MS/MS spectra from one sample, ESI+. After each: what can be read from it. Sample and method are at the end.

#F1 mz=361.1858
[83.0496, 3];
[101.0600, 13] C5H9O2+;
[111.0443, 25] C6H7O2+;
[129.0546, 21] C6H9O3+;
[147.0650, 8] C6H11O4+;
[197.1169, 2];
[215.1276, 100] C11H19O4+;
[216.1309, 15]
ID: C17H29O8+; most likely C17H28O8 as [M+H]+. No structure assigned. Likely class: Carboxylic acids and derivatives. RT = 223 s.
Structure candidates for C17H28O8 [M+H]+, most likely first: CC(C)(COC(=O)CCCCC(=O)O)COC(=O)CCCCC(=O)O: 0.46; 6-[5-(5-carboxypentanoyloxy)pentoxy]-6-oxohexanoic acid, O=C(O)CCCCC(=O)OCCCCCOC(=O)CCCCC(=O)O: 0.10; 6-[3-(5-carboxypentanoyloxy)pentoxy]-6-oxohexanoic acid, CCC(CCOC(=O)CCCCC(=O)O)OC(=O)CCCCC(=O)O: 0.09; 6-[2-(5-carboxypentanoyloxy)pentoxy]-6-oxohexanoic acid, CCCC(COC(=O)CCCCC(=O)O)OC(=O)CCCCC(=O)O: 0.05; 6-[4-(5-carboxypentanoyloxy)pentoxy]-6-oxohexanoic acid, CC(CCCOC(=O)CCCCC(=O)O)OC(=O)CCCCC(=O)O: 0.04; other: 0.26

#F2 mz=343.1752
[83.0497, 6] C5H7O+;
[101.0601, 22] C5H9O2+;
[111.0443, 35] C6H7O2+;
[112.0476, 2];
[129.0547, 26] C6H9O3+;
[147.0651, 13] C6H11O4+;
[197.1171, 3];
[215.1276, 100] C11H19O4+;
[216.1310, 15]
ID: Ion formula C17H27O7+; adduct and structure open. RT = 224 s

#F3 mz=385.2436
[87.0446, 38] C4H7O2+;
[89.0602, 96] C4H9O2+;
[90.0636, 5];
[103.0757, 100] C5H11O2+;
[104.0790, 8];
[133.0860, 52];
[134.0892, 4];
[147.1015, 26] C7H15O3+;
[177.1121, 11] C8H17O4+;
[231.0539, 6]
ID: Ion formula C17H37O9+; adduct and structure open. Likely class: Organooxygen compounds. RT = 139 s

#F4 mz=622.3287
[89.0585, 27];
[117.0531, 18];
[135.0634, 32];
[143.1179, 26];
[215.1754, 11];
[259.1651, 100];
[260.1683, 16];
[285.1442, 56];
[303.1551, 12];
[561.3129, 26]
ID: No confident match or formula. RT = 208 s

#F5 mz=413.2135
[89.0602, 12] C4H9O2+;
[95.0860, 6] C7H11+;
[99.0444, 8] C5H7O2+;
[103.0757, 11] C5H11O2+;
[107.0859, 7] C8H11+;
[109.0663, 6];
[125.0962, 11];
[133.0859, 6];
[351.2156, 6] C18H32NaO5+;
[413.2146, 100] precursor
ID: C19H34NaO8+; most likely C19H34O8 as [M+Na]+. No structure assigned. Another ion of the same compound would help confirm this. RT = 214 s

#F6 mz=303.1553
[89.0602, 91] C4H9O2+;
[117.0548, 54] C5H9O3+;
[126.0914, 7] C7H12NO+;
[135.0652, 100] C5H11O4+;
[136.0685, 7];
[143.1178, 42] C7H15N2O+;
[215.1752, 18] C11H23N2O2+;
[259.1650, 70] C12H23N2O4+;
[260.1682, 12];
[285.1441, 29] C13H21N2O5+
ID: Ion formula C13H23N2O6+; adduct and structure open. RT = 159 s

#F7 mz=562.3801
[87.0447, 6] C4H7O2+;
[89.0603, 23] C4H9O2+;
[103.0758, 100] C5H11O2+;
[104.0790, 6];
[117.0914, 5] C6H13O2+;
[133.0860, 14];
[147.1016, 43] C7H15O3+;
[148.1050, 4];
[177.1122, 4] C8H17O4+;
[191.1280, 3]
ID: C25H56NO12+; most likely C25H52O12 as [M+NH4]+. No structure assigned. Likely class: Organooxygen compounds. RT = 178 s.
Structure candidates for C25H52O12 [M+NH4]+, most likely first: COCCOCCOCCOCCCOCCOCCOCCOCCOCCOCCOCCOC (in silico): 0.07; CCOCCOCCOCCOCCOCCOCCOCCOCCOCCOCCOCCOC: 0.06; other: 0.87

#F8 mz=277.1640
[83.0861, 30] C6H11+;
[84.0894, 3];
[97.0652, 12] C6H9O+;
[101.0964, 11] C6H13O+;
[115.0756, 100] C6H11O2+;
[116.0788, 8];
[189.1119, 2];
[259.1518, 3]
ID: C13H25O6+; most likely C13H24O6 as [M+H]+. No structure assigned. RT = 202 s

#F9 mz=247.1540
[83.0497, 9] C5H7O+;
[83.0860, 100] C6H11+;
[101.0601, 64] C5H9O2+;
[101.0964, 18] C6H13O+;
[111.0443, 85] C6H7O2+;
[129.0546, 81] C6H9O3+;
[141.0908, 10] C8H13O2+;
[147.0650, 34] C6H11O4+;
[211.1326, 24] C12H19O3+;
[229.1431, 13] C12H21O4+
ID: C12H23O5+; most likely C12H22O5 as [M+H]+. No structure assigned. RT = 180 s.
Structure candidates for C12H22O5 [M+H]+, most likely first: 6-(6-hydroxyhexoxy)-6-oxohexanoic acid, O=C(O)CCCCC(=O)OCCCCCCO (in silico): 0.06; 6-(3-hydroxyhexoxy)-6-oxohexanoic acid, CCCC(O)CCOC(=O)CCCCC(=O)O: 0.06; 6-(4-hydroxyhexoxy)-6-oxohexanoic acid, CCC(O)CCCOC(=O)CCCCC(=O)O: 0.04; 6-(2-hydroxyhexoxy)-6-oxohexanoic acid, CCCCC(O)COC(=O)CCCCC(=O)O: 0.04; other: 0.80

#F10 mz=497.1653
[81.0340, 3];
[89.0602, 4];
[125.0599, 5] C7H9O2+;
[151.0390, 100] C8H7O3+;
[152.0423, 10];
[153.0545, 6] C8H9O3+;
[169.0494, 14] C8H9O4+;
[185.0808, 16] C9H13O4+;
[275.0913, 3];
[295.0809, 8] C14H15O7+
ID: Ion formula C23H29O12+; adduct and structure open. Likely class: Tannins. RT = 178 s

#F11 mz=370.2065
[89.0238, 72] C3H5O3+;
[89.0602, 75] C4H9O2+;
[133.0860, 45];
[133.1013, 100];
[135.0804, 11] C9H11O+;
[137.0960, 52] C9H13O+;
[149.1324, 13] C11H17+;
[177.1120, 17] C8H17O4+;
[191.1429, 38] C13H19O+;
[209.1534, 21] C13H21O2+
ID: Formula C15H28O9 ([M+NH4]+), rings plus double bonds: 2. No structure assigned. RT = 149 s

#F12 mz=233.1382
[83.0497, 15] C5H7O+;
[101.0601, 94] C5H9O2+;
[102.0633, 6];
[111.0443, 100] C6H7O2+;
[112.0476, 8];
[129.0546, 86] C6H9O3+;
[130.0579, 7];
[147.0651, 38] C6H11O4+;
[215.1276, 35] C11H19O4+;
[216.1309, 5]
ID: C11H21O5+; most likely C11H20O5 as [M+H]+. No structure assigned. Likely class: Hydroxy acids and derivatives. RT = 168 s.
Structure candidates for C11H20O5 [M+H]+, most likely first: neopentyl glycol adipate, CC(C)(CO)COC(=O)CCCCC(=O)O: 0.44; 6-(3-hydroxypentoxy)-6-oxohexanoic acid, CCC(O)CCOC(=O)CCCCC(=O)O: 0.04; other: 0.52

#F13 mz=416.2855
[89.0602, 25] C4H9O2+;
[103.0757, 100] C5H11O2+;
[104.0790, 6];
[117.0912, 6] C6H13O2+;
[133.0860, 14];
[147.1015, 44] C7H15O3+;
[148.1050, 4];
[167.0702, 12] C9H11O3+;
[181.0494, 6] C9H9O4+;
[399.2592, 8] C18H39O9+
ID: C18H42NO9+; most likely C18H38O9 as [M+NH4]+. No structure assigned. Likely class: Organooxygen compounds. RT = 152 s.
Structure candidates for C18H38O9 [M+NH4]+, most likely first: COCCOCCOCCOCCOCCOCCOCCOCCOC: 0.17; CC(O)COC(C)COCCOCCOCCOCCOCCOCCO (in silico): 0.09; COCCOCCOCCOCCOCCOCCCOCCOCCO: 0.03; other: 0.71

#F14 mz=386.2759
[87.0446, 8] C4H7O2+;
[89.0602, 100] C4H9O2+;
[90.0635, 5];
[101.0600, 6] C5H9O2+;
[103.0757, 31] C5H11O2+;
[133.0860, 51];
[147.1015, 25] C7H15O3+;
[177.1120, 16] C8H17O4+;
[191.1277, 8] C9H19O4+;
[369.2482, 17] C17H37O8+
ID: C17H40NO8+; most likely C17H36O8 as [M+NH4]+. No structure assigned. Likely class: Organooxygen compounds. RT = 153 s

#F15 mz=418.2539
[101.0601, 17] C5H9O2+;
[111.0443, 26] C6H7O2+;
[129.0547, 25] C6H9O3+;
[143.1178, 30] C7H15N2O+;
[147.0651, 16] C6H11O4+;
[186.1237, 91] C8H16N3O2+;
[215.1276, 100] C11H19O4+;
[216.1311, 14];
[255.1700, 69] C13H23N2O3+;
[272.1966, 16] C13H26N3O3+
ID: Best formula C19H35N3O7 as [M+H]+; not identified further. RT = 204 s

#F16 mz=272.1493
[83.0861, 100] C6H11+;
[100.0761, 18] C5H10NO+;
[101.0601, 16] C5H9O2+;
[101.0964, 16] C6H13O+;
[111.0443, 36] C6H7O2+;
[128.0707, 52] C6H10NO2+;
[129.0547, 19] C6H9O3+;
[144.1017, 10] C7H14NO2+;
[147.0651, 12] C6H11O4+;
[272.1485, 24] precursor
ID: Best ion formula, uncertain: C13H22NO5+. RT = 193 s

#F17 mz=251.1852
[85.0654, 5] C5H9O+;
[99.0445, 5] C5H7O2+;
[99.0809, 6] C6H11O+;
[109.0652, 5] C7H9O+;
[115.0755, 6] C6H11O2+;
[117.0912, 100] C6H13O2+;
[118.0946, 7];
[123.0806, 4] C8H11O+;
[175.1330, 15] C9H19O3+;
[251.1849, 16] precursor
ID: C12H27O5+; most likely C12H26O5 as [M+H]+. No structure assigned. Likely class: Organooxygen compounds. RT = 148 s

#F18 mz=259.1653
[89.0602, 6] C4H9O2+;
[98.0968, 9] C6H12N+;
[100.1124, 9] C6H14N+;
[114.0916, 10] C6H12NO+;
[126.0915, 8] C7H12NO+;
[142.0863, 23] C7H12NO2+;
[143.1179, 61] C7H15N2O+;
[215.1753, 27] C11H23N2O2+;
[241.1550, 9] C12H21N2O3+;
[259.1651, 100] precursor
ID: Ion formula C12H23N2O4+; adduct and structure open. RT = 159 s

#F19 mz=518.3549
[87.0446, 15] C4H7O2+;
[89.0602, 100] C4H9O2+;
[90.0635, 5];
[103.0757, 13];
[131.0703, 5] C6H11O3+;
[133.0860, 75];
[134.0892, 5];
[147.1016, 11];
[177.1121, 19] C8H17O4+;
[191.1277, 5]
ID: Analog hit: undecaethylene glycol | OCCOCCOCCOCCOCCOCCOCCOCCOCCOCCOCCO | [M+NH4]+ | delta -1.9793 | +CH2 -O. Ion C23H52NO11+, neutral C23H48O11. The scaffold is a hypothesis. RT = 169 s

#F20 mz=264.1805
[83.0861, 100] C6H11+;
[101.0601, 48] C5H9O2+;
[101.0964, 23] C6H13O+;
[111.0443, 74] C6H7O2+;
[129.0547, 94] C6H9O3+;
[141.0909, 14] C8H13O2+;
[147.0651, 72] C6H11O4+;
[211.1327, 49] C12H19O3+;
[229.1432, 61] C12H21O4+;
[230.1465, 11]
ID: C12H26NO5+; most likely C12H22O5 as [M+NH4]+. No structure assigned. RT = 180 s

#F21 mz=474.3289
[87.0446, 11] C4H7O2+;
[89.0602, 100] C4H9O2+;
[90.0635, 5];
[103.0757, 16];
[133.0860, 68];
[134.0893, 5];
[147.1015, 17];
[177.1121, 17] C8H17O4+;
[191.1276, 9];
[457.3007, 7] C21H45O10+
ID: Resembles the [M+NH4]+ spectrum of undecaethylene glycol (OCCOCCOCCOCCOCCOCCOCCOCCOCCOCCOCCO, m/z 520.3328); the precursor differs by -CH2O2. Likely C21H44O10, observed as [M+NH4]+. The formula is firmer than the structure. RT = 164 s

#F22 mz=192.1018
[93.0703, 3] C7H9+;
[105.0702, 4] C8H9+;
[133.0648, 4] C9H9O+;
[133.1012, 4];
[135.0804, 15] C9H11O+;
[150.0912, 2] C9H12NO+;
[161.0596, 7] C10H9O2+;
[175.1115, 2];
[179.0337, 5];
[192.1017, 100] precursor
ID: Ion formula C11H14NO2+; adduct and structure open. RT = 113 s

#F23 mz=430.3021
[87.0446, 11] C4H7O2+;
[89.0602, 100] C4H9O2+;
[103.0757, 20] C5H11O2+;
[133.0860, 80];
[134.0893, 6];
[147.1015, 18] C7H15O3+;
[177.1120, 15] C8H17O4+;
[191.1276, 7] C9H19O4+;
[216.1230, 20] C10H18NO4+;
[413.2753, 9] C19H41O9+
ID: C19H44NO9+; most likely C19H40O9 as [M+NH4]+. No structure assigned. Likely class: Organooxygen compounds. RT = 160 s

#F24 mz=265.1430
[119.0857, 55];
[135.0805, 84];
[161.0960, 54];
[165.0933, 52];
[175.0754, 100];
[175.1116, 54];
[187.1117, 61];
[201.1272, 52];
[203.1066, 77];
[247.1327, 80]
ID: No annotation. RT = 97 s

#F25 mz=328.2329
[89.0602, 100] C4H9O2+;
[103.0757, 15] C5H11O2+;
[107.0495, 8] C7H7O+;
[133.0860, 49];
[147.1015, 15] C7H15O3+;
[177.1122, 15] C8H17O4+;
[211.0753, 11];
[269.1365, 7];
[301.0049, 13];
[311.2063, 28] C14H31O7+
ID: C14H34NO7+; most likely C14H30O7 as [M+NH4]+. No structure assigned. Likely class: Organooxygen compounds. RT = 130 s.
Structure candidates for C14H30O7 [M+NH4]+, most likely first: OCCCOCCOCCOCCOCCOCCCO: 0.10; OCCCOCCCOCCOCCOCCOCCO (in silico): 0.05; CC(O)COC(C)COCCOCCOCCOCCO (in silico): 0.04; other: 0.81

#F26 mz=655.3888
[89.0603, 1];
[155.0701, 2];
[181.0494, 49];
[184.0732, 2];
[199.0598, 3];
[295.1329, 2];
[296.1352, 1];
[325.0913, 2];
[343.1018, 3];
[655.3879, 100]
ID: No confident match or formula. RT = 179 s

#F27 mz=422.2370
[83.0861, 49] C6H11+;
[125.0962, 50];
[175.0964, 55] C8H15O4+;
[189.1120, 58] C9H17O4+;
[213.1118, 100] C11H17O4+;
[217.1067, 71] C10H17O5+;
[227.1274, 99] C12H19O4+;
[231.1223, 96] C11H19O5+;
[245.1381, 90] C12H21O5+;
[387.2007, 90] C19H31O8+
ID: Ion formula C19H36NO9+; adduct and structure open. Likely class: Glycerolipids. RT = 212 s

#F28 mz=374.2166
[83.0861, 19] C6H11+;
[100.0761, 38] C5H10NO+;
[101.0601, 10] C5H9O2+;
[111.0443, 40] C6H7O2+;
[128.0707, 100] C6H10NO2+;
[129.0547, 17] C6H9O3+;
[147.0651, 10] C6H11O4+;
[198.1852, 9] C12H24NO+;
[211.1325, 9] C12H19O3+;
[356.2065, 15] C18H30NO6+
ID: Formula C18H31NO7 ([M+H]+), rings plus double bonds: 4. No structure assigned. RT = 212 s

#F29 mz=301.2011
[83.0497, 10] C5H7O+;
[101.0601, 26] C5H9O2+;
[111.0443, 49] C6H7O2+;
[129.0547, 41] C6H9O3+;
[137.0597, 29] C8H9O2+;
[147.0651, 26] C6H11O4+;
[197.1170, 7] C11H17O3+;
[215.1274, 8] C11H19O4+;
[261.1095, 11];
[301.2006, 100] precursor
ID: Ion formula C16H29O5+; adduct and structure open. RT = 227 s

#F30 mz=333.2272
[83.0860, 74] C6H11+;
[101.0601, 59] C5H9O2+;
[111.0443, 96] C6H7O2+;
[129.0546, 100] C6H9O3+;
[147.0650, 52] C6H11O4+;
[211.1326, 39];
[215.1275, 32] C11H19O4+;
[229.1432, 26] C12H21O4+;
[315.2162, 70] C17H31O5+;
[316.2196, 17]
ID: C17H33O6+; most likely C17H32O6 as [M+H]+. No structure assigned. Likely class: Fatty Acyls. RT = 232 s

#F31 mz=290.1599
[83.0861, 100] C6H11+;
[101.0601, 18] C5H9O2+;
[101.0964, 36] C6H13O+;
[111.0443, 30] C6H7O2+;
[128.0706, 40] C6H10NO2+;
[129.0546, 22] C6H9O3+;
[147.0651, 16] C6H11O4+;
[162.1123, 19] C7H16NO3+;
[211.1326, 11] C12H19O3+;
[272.1488, 26] C13H22NO5+
ID: C13H24NO6+; most likely C13H23NO6 as [M+H]+. No structure assigned. RT = 195 s

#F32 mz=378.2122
[101.0600, 8] C5H9O2+;
[111.0443, 16] C6H7O2+;
[129.0546, 15] C6H9O3+;
[147.0651, 6] C6H11O4+;
[197.1169, 2];
[215.1276, 100] C11H19O4+;
[216.1309, 15];
[233.1380, 4];
[343.1746, 4]
ID: C17H32NO8+; most likely C17H28O8 as [M+NH4]+. No structure assigned. Likely class: Carboxylic acids and derivatives. RT = 224 s.
Structure candidates for C17H28O8 [M+NH4]+, most likely first: CC(C)(COC(=O)CCCCC(=O)O)COC(=O)CCCCC(=O)O: 0.48; 6-[5-(5-carboxypentanoyloxy)pentoxy]-6-oxohexanoic acid, O=C(O)CCCCC(=O)OCCCCCOC(=O)CCCCC(=O)O: 0.11; 6-[3-(5-carboxypentanoyloxy)pentoxy]-6-oxohexanoic acid, CCC(CCOC(=O)CCCCC(=O)O)OC(=O)CCCCC(=O)O: 0.06; 6-[4-(5-carboxypentanoyloxy)pentoxy]-6-oxohexanoic acid, CC(CCCOC(=O)CCCCC(=O)O)OC(=O)CCCCC(=O)O: 0.05; 6-[2-(5-carboxypentanoyloxy)pentoxy]-6-oxohexanoic acid, CCCC(COC(=O)CCCCC(=O)O)OC(=O)CCCCC(=O)O: 0.04; other: 0.26

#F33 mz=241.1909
[81.0704, 7] C6H9+;
[84.0813, 6] C5H10N+;
[95.0496, 3];
[99.0444, 9] C5H7O2+;
[123.1170, 100] C9H15+;
[124.1203, 11];
[126.0914, 11] C7H12NO+;
[182.1538, 7] C11H20NO+;
[207.1378, 4];
[241.1908, 11] precursor
ID: Ion formula C13H25N2O2+; adduct and structure open. RT = 134 s

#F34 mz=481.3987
[81.0704, 10] C6H9+;
[89.0602, 15];
[99.0456, 7];
[103.0758, 12] C5H11O2+;
[123.1170, 14] C9H15+;
[133.0861, 8];
[137.0598, 14] C8H9O2+;
[140.1433, 52] C9H18N+;
[342.2638, 12] C19H36NO4+;
[481.3992, 100] precursor
ID: C28H53N2O4+; most likely C28H52N2O4 as [M+H]+. No structure assigned. Likely class: Fatty Acyls. RT = 199 s.
Structure candidates for C28H52N2O4 [M+H]+, most likely first: Bis(2,2,6,6-tetramethyl-4-piperidyl)sebacate, CC1(C)CC(OC(=O)CCCCCCCCC(=O)OC2CC(C)(C)NC(C)(C)C2)CC(C)(C)N1: 0.16; CC1(C)CC(OC(=O)C(CCCCCCCC(=O)O)C2CC(C)(C)NC(C)(C)C2)CC(C)(C)N1: 0.04; bis(2,2,4,6-tetramethylpiperidin-4-yl) decanedioate, CC1CC(C)(OC(=O)CCCCCCCCC(=O)OC2(C)CC(C)NC(C)(C)C2)CC(C)(C)N1: 0.03; bis(2,2,6,6-tetramethylpiperidin-3-yl) decanedioate, CC1(C)CCC(OC(=O)CCCCCCCCC(=O)OC2CCC(C)(C)NC2(C)C)C(C)(C)N1: 0.03; other: 0.74

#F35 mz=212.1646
[81.0704, 23] C6H9+;
[83.0861, 32] C6H11+;
[93.0703, 24] C7H9+;
[107.0858, 24] C8H11+;
[121.1013, 16] C9H13+;
[149.1324, 59] C11H17+;
[166.1590, 72] C11H20N+;
[167.1429, 19] C11H19O+;
[184.1695, 14] C11H22NO+;
[212.1643, 100] precursor
ID: Ion formula C12H22NO2+; adduct and structure open. RT = 205 s

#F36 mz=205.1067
[81.0704, 11] C6H9+;
[95.0860, 24] C7H11+;
[105.0702, 11] C8H9+;
[123.0806, 100] C8H11O+;
[124.0839, 11];
[141.0909, 17] C8H13O2+;
[149.0961, 9];
[151.0753, 53] C9H11O2+;
[169.0859, 32] C9H13O3+;
[187.0964, 30] C9H15O4+
ID: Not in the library, but it fragments like Hydroxysebacic acid (O=C(O)CCCCCCC(O)CC(=O)O) offset by -14.0157 = -CH2. Ion C9H17O5+, neutral C9H16O5. Treat the relationship as a lead only. RT = 95 s

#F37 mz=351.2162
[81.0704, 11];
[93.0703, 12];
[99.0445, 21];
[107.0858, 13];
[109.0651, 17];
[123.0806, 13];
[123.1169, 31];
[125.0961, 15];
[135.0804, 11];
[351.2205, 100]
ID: Not annotated. RT = 189 s

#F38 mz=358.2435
[87.0446, 8] C4H7O2+;
[89.0602, 100] C4H9O2+;
[90.0635, 5];
[133.0860, 64];
[134.0893, 5];
[147.1015, 5] C7H15O3+;
[177.1121, 22] C8H17O4+;
[283.1749, 5] C12H27O7+;
[341.2166, 23] C15H33O8+;
[342.2202, 5]
ID: C15H36NO8+; most likely C15H32O8 as [M+NH4]+. No structure assigned. Likely class: Organooxygen compounds. RT = 125 s.
Structure candidates for C15H32O8 [M+NH4]+, most likely first: COCCOCCOCCOCCOCCOCCOCCO: 0.30; OCCCOCCOCCOCCOCCOCCOCCO: 0.19; CC(O)COCCOCCOCCOCCOCCOCCO: 0.17; CC(CO)OCCOCCOCCOCCOCCOCCO (in silico): 0.03; other: 0.31

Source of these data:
Listed for the study as a whole: Homo sapiens, environmental samples
Acquired on: Orbitrap (Q-Exactive)
Study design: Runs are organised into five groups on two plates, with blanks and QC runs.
Preparation in this study: Swab samples analysed by untargeted LC-MS/MS on a Q-Exactive Orbitrap.
Run details: material: swab
Repository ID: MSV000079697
